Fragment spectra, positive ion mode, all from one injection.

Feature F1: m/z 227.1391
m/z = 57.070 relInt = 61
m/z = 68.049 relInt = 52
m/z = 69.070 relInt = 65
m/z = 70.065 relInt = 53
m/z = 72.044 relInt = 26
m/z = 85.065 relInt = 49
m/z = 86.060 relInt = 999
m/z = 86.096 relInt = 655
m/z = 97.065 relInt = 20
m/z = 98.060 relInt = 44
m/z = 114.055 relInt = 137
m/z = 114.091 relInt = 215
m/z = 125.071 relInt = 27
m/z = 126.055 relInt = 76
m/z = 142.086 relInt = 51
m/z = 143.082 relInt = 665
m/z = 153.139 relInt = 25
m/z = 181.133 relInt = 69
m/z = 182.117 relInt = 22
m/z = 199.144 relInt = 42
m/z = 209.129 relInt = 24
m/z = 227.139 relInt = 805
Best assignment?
Main product ions: 143.082 C6H11N2O2+, 114.091 C6H12NO+, 86.096 C5H12N+, 86.060 C4H8NO+. Composition C11H19N2O3+; not identified further. Class: Carboxylic acids and derivatives. Retention 2.1 min.

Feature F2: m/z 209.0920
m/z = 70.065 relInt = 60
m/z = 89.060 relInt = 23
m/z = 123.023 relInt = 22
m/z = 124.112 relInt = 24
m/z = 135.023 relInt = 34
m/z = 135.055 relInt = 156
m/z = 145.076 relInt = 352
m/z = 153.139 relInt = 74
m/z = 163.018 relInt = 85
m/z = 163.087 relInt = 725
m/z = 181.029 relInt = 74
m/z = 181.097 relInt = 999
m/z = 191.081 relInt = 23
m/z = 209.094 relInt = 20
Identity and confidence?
Peaks explained: 181.097 C9H13N2O2+, 163.087 C9H11N2O+, 145.076 C9H9N2+. Likely formula C10H12N2O3 ([M+H]+, ion C10H13N2O3+). Retention 2.3 min.
Structure candidates for C10H12N2O3 [M+H]+, most likely first: 6-(3-hydroxypyrrolidin-1-yl)pyridine-2-carboxylic acid, O=C(O)c1cccc(N2CCC(O)C2)n1: 26%; not listed: 74%

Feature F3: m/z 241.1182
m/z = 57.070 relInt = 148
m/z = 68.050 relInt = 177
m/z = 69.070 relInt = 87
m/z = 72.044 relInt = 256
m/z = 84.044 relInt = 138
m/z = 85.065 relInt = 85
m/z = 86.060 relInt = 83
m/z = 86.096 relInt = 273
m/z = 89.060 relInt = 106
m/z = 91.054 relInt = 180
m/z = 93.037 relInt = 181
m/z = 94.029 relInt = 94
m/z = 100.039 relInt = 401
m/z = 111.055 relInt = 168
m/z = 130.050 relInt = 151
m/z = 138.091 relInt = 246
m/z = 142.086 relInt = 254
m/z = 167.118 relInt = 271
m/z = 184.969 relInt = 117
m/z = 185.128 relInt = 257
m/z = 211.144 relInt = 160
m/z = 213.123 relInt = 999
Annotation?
Fragments: 213.123 C10H17N2O3+, 167.118 C9H15N2O+, 100.039 C4H6NO2+, 86.096 C5H12N+. Composition C11H17N2O4+; not identified further. Retention 1.9 min.

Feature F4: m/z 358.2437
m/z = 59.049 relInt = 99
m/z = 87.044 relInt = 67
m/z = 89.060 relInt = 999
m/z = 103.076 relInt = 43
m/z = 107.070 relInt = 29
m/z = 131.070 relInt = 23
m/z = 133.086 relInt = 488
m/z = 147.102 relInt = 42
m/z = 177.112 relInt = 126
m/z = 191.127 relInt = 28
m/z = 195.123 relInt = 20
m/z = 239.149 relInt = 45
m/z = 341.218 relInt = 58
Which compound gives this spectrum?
Assigned ions: 341.218 C15H33O8+, 177.112 C8H17O4+, 133.086 C6H13O3+, 89.060 C4H9O2+, 87.044 C4H7O2+, 59.049 C3H7O+. Likely formula C15H32O8 ([M+NH4]+, ion C15H36NO8+). Class: Organooxygen compounds. Retention 1.8 min.
Structure candidates for C15H32O8 [M+NH4]+, most likely first: COCCOCCOCCOCCOCCOCCOCCO: 30%; OCCCOCCOCCOCCOCCOCCOCCO: 19%; CC(O)COCCOCCOCCOCCOCCOCCO: 17%; CC(CO)OCCOCCOCCOCCOCCOCCO (in silico): 3%; not listed: 31%

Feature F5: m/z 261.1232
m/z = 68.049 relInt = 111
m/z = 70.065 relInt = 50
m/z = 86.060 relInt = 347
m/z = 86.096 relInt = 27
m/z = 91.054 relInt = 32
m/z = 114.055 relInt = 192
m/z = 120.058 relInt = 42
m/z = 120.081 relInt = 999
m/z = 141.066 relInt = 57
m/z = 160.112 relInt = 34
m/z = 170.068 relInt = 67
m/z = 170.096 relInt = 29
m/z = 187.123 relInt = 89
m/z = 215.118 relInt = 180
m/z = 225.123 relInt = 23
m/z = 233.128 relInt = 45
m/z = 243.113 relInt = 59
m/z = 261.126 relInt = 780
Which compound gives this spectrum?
Main product ions: 215.118 C13H15N2O+, 187.123 C12H15N2+, 120.081 C8H10N+, 114.055 C5H8NO2+, 86.060 C4H8NO+, 68.049 C4H6N+. C14H16N2O3, [M+H]+: cyclo(-L-Phe-D-6-Hyp) or an isomer (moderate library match). O=C1C(Cc2ccccc2)NC(=O)C2(O)CCCN12 Ambiguous: cyclo(Phe-4-Hyp) (O=C1NC(Cc2ccccc2)C(=O)N2CC(O)CC12) fits too. Retention 1.6 min.

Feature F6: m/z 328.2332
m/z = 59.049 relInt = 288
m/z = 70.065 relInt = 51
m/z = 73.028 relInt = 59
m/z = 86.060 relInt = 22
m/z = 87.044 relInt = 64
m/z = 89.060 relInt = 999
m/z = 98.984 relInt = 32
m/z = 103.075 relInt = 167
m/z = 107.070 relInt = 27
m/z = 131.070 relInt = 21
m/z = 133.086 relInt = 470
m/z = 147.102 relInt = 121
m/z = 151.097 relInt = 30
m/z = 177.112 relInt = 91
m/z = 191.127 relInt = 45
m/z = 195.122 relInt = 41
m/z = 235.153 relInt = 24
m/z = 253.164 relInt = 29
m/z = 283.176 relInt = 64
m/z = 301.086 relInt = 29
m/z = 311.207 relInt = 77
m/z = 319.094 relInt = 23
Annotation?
Fragment formulas: 133.086 C6H13O3+, 89.060 C4H9O2+, 59.049 C3H7O+. Likely formula C14H30O7 ([M+NH4]+, ion C14H34NO7+). Class: Organooxygen compounds. Retention 2.1 min.
Structure candidates for C14H30O7 [M+NH4]+, most likely first: OCCCOCCOCCOCCOCCOCCCO: 10%; OCCCOCCCOCCOCCOCCOCCO (in silico): 5%; CC(O)COC(C)COCCOCCOCCOCCO (in silico): 4%; not listed: 81%

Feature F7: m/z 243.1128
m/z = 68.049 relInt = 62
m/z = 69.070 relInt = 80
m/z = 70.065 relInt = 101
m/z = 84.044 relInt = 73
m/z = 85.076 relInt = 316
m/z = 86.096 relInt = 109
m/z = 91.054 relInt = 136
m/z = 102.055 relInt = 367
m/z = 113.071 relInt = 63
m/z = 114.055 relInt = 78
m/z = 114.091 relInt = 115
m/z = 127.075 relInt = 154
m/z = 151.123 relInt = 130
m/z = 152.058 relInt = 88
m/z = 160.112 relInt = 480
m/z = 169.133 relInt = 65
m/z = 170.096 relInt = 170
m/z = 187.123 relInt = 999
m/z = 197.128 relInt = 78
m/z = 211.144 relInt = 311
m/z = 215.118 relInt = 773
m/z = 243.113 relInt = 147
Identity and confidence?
Composition C14H15N2O2+; not identified further. Retention 1.6 min.
Structure candidates, most likely first: cyclo(6,7-en-Pro-Phe), O=C1NC(Cc2ccccc2)C(=O)N2CCC=C12 as [M+H]+: 35%; 3S-hydroxylcyclo(S-Pro-S-Phe), O=C1NC(Cc2ccccc2)C(=O)N2C(O)CCC12 as [M+H-H2O]+: 4%; not listed: 61%

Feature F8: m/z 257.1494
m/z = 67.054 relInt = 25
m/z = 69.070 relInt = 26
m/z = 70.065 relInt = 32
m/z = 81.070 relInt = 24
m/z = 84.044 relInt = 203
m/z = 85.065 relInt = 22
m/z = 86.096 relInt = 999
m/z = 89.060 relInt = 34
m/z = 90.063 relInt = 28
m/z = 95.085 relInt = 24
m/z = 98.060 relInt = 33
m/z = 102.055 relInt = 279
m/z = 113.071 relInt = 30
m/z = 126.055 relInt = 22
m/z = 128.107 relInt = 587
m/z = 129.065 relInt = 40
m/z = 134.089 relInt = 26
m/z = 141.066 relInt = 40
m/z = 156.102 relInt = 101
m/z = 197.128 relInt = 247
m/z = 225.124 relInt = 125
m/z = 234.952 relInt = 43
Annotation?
Main product ions: 225.124 C11H17N2O3+, 197.128 C10H17N2O2+, 128.107 C7H14NO+, 102.055 C4H8NO2+, 86.096 C5H12N+, 84.044 C4H6NO+. Composition C12H21N2O4+; not identified further. Retention 1.8 min.

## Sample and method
Source given for the study: community of organisms
Instrument: Q Exactive Plus
Preparation in this study: Bacterial cultures extracted with ethyl acetate; Q Exactive Plus, electrospray positive mode.
Material: bacterial culture extract from marine coral isolate
Method: Q Exactive Plus, positive ESI
Extract: ethyl acetate
Dataset: 18 Bacterial Strains 03092020
Tags: marine, bacteria
